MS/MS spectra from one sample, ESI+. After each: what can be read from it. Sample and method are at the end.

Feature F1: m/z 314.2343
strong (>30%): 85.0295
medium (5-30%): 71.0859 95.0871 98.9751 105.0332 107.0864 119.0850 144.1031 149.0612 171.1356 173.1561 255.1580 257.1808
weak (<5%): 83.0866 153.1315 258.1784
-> The ion is C17H32NO4+. Estimated probability 1.00. tR 4.7 min.
Annotated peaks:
- 149.0612 C9H9O2+
- 144.1031 C7H14NO2+
- 107.0864 C8H11+
- 105.0332 C7H5O+
- 95.0871 C7H11+
- 85.0295 C4H5O2+
- 83.0866 C6H11+
- 71.0859 C5H11+

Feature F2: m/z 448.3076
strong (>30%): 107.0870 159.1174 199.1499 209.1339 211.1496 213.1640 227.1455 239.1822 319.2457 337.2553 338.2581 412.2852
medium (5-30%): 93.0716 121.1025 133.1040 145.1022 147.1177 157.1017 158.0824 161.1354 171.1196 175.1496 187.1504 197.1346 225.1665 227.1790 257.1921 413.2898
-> The ion is C26H42NO5+. Estimated probability 1.00. tR 4.7 min.
Annotated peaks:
- 412.2852 C26H38NO3+
- 337.2553 C24H33O+
- 319.2457 C24H31+
- 257.1921 C18H25O+
- 239.1822 C18H23+
- 227.1455 C16H19O+
- 225.1665 C17H21+
- 213.1640 C16H21+
- 211.1496 C16H19+
- 209.1339 C16H17+
- 199.1499 C15H19+
- 197.1346 C15H17+
- 187.1504 C14H19+
- 175.1496 C13H19+
- 159.1174 C12H15+
- 158.0824 C7H12NO3+
- 157.1017 C12H13+
- 147.1177 C11H15+
- 145.1022 C11H13+
- 121.1025 C9H13+
- 107.0870 C8H11+

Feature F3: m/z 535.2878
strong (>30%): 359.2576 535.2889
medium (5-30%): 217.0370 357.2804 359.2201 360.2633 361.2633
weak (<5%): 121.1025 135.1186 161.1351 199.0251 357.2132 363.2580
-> C27H44NaO9+; most likely C27H44O9 as [M+Na]+. No structure assigned. Estimated probability 0.95. tR 4.8 min.
Chance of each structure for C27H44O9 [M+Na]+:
- Pregnanetriol 3a-O-b-glucuronide, CC(O)C1(O)CCC2C3CCC4CC(OC5OC(C(=O)O)C(O)C(O)C5O)CCC4(C)C3CCC21C: 0.09
- CC(O)C1CCC2C3CC(O)C4CC(OC5OC(C(=O)O)C(O)C(O)C5O)CCC4(C)C3CCC12C: 0.04
- something else: 0.87
Annotated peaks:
- 535.2889 C27H44NaO9+ precursor
- 359.2576 C21H36NaO3+
- 359.2201 C20H32NaO4+
- 357.2132 C15H33O9+
- 217.0370 C8H9O7+
- 199.0251 C8H7O6+
- 121.1025 C9H13+

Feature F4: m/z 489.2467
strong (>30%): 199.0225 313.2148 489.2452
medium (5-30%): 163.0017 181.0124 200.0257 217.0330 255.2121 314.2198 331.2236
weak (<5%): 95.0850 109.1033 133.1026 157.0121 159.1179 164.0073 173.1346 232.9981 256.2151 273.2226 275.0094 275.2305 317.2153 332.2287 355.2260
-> The ion is C25H38NaO8+. Estimated probability 1.00. tR 4.8 min.
Annotated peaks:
- 489.2452 C25H38NaO8+ precursor
- 355.2260 C21H32NaO3+
- 313.2148 C19H30NaO2+
- 255.2121 C19H27+
- 217.0330 C6H10NaO7+
- 199.0225 C6H8NaO6+
- 181.0124 C6H6NaO5+
- 163.0017 C6H4NaO4+
- 157.0121 C4H6NaO5+

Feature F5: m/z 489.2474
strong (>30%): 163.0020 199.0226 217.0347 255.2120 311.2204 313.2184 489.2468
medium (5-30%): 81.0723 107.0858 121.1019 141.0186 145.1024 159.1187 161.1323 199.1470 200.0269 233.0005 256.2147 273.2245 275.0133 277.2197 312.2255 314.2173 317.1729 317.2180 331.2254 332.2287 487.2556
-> The ion is C25H38NaO8+. Estimated probability 0.96. tR 4.9 min.
Annotated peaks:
- 489.2468 C25H38NaO8+ precursor
- 331.2254 C19H32NaO3+
- 317.1729 C17H26NaO4+
- 313.2184 C21H29O2+
- 311.2204 C16H32NaO4+
- 277.2197 C18H29O2+
- 273.2245 C19H29O+
- 255.2120 C19H27+
- 217.0347 C8H9O7+
- 199.0226 C6H8NaO6+
- 163.0020 C6H4NaO4+
- 159.1187 C12H15+
- 145.1024 C11H13+
- 141.0186 C6H5O4+
- 121.1019 C9H13+
- 107.0858 C8H11+

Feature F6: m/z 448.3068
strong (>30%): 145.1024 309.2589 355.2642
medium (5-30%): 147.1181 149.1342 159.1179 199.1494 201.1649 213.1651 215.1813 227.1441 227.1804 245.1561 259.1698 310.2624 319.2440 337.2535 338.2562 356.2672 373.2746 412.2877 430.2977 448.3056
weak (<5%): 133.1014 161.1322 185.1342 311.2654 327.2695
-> The ion is C26H42NO5+. Class: Steroids and steroid derivatives. Estimated probability 1.00. tR 5.1 min.
Annotated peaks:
- 448.3056 C26H42NO5+ precursor
- 430.2977 C26H40NO4+
- 412.2877 C26H38NO3+
- 373.2746 C24H37O3+
- 355.2642 C24H35O2+
- 337.2535 C24H33O+
- 327.2695 C23H35O+
- 319.2440 C24H31+
- 309.2589 C23H33+
- 259.1698 C17H23O2+
- 245.1561 C16H21O2+
- 227.1804 C17H23+
- 227.1441 C16H19O+
- 215.1813 C16H23+
- 213.1651 C16H21+
- 201.1649 C15H21+
- 199.1494 C15H19+
- 185.1342 C14H17+
- 159.1179 C12H15+
- 149.1342 C11H17+
- 147.1181 C11H15+
- 145.1024 C11H13+
- 133.1014 C10H13+

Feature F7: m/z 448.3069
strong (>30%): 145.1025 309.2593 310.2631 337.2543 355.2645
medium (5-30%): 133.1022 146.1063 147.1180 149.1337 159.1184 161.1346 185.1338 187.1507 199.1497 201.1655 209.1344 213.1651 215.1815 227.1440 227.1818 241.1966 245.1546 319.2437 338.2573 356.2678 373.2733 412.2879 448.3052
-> The ion is C26H42NO5+. Estimated probability 1.00. tR 5.1 min.
Annotated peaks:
- 448.3052 C26H42NO5+ precursor
- 412.2879 C26H38NO3+
- 355.2645 C24H35O2+
- 337.2543 C24H33O+
- 319.2437 C24H31+
- 309.2593 C23H33+
- 245.1546 C16H21O2+
- 241.1966 C18H25+
- 227.1818 C17H23+
- 227.1440 C16H19O+
- 215.1815 C16H23+
- 213.1651 C16H21+
- 209.1344 C16H17+
- 201.1655 C15H21+
- 199.1497 C15H19+
- 185.1338 C14H17+
- 159.1184 C12H15+
- 149.1337 C11H17+
- 147.1180 C11H15+
- 145.1025 C11H13+
- 133.1022 C10H13+

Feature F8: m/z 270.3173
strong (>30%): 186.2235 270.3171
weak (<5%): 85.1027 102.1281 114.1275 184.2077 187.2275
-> The ion is C18H40N+. Class: Organonitrogen compounds. Estimated probability 1.00. tR 6.2 min.
Annotated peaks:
- 270.3171 C18H40N+ precursor
- 186.2235 C12H28N+
- 184.2077 C12H26N+
- 102.1281 C6H16N+

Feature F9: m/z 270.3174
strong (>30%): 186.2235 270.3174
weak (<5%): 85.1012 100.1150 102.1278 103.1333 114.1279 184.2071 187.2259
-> The ion is C18H40N+. Class: Organonitrogen compounds. Estimated probability 1.00. tR 6.2 min.
Annotated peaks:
- 270.3174 C18H40N+ precursor
- 186.2235 C12H28N+
- 184.2071 C12H26N+
- 102.1278 C6H16N+

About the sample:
Sample origin: Homo sapiens
Mass spectrometer: maXis
Clinical group: pregnant
Method: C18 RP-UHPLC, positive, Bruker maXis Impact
Treatment: before probiotic supplement
Material: urine
Dataset: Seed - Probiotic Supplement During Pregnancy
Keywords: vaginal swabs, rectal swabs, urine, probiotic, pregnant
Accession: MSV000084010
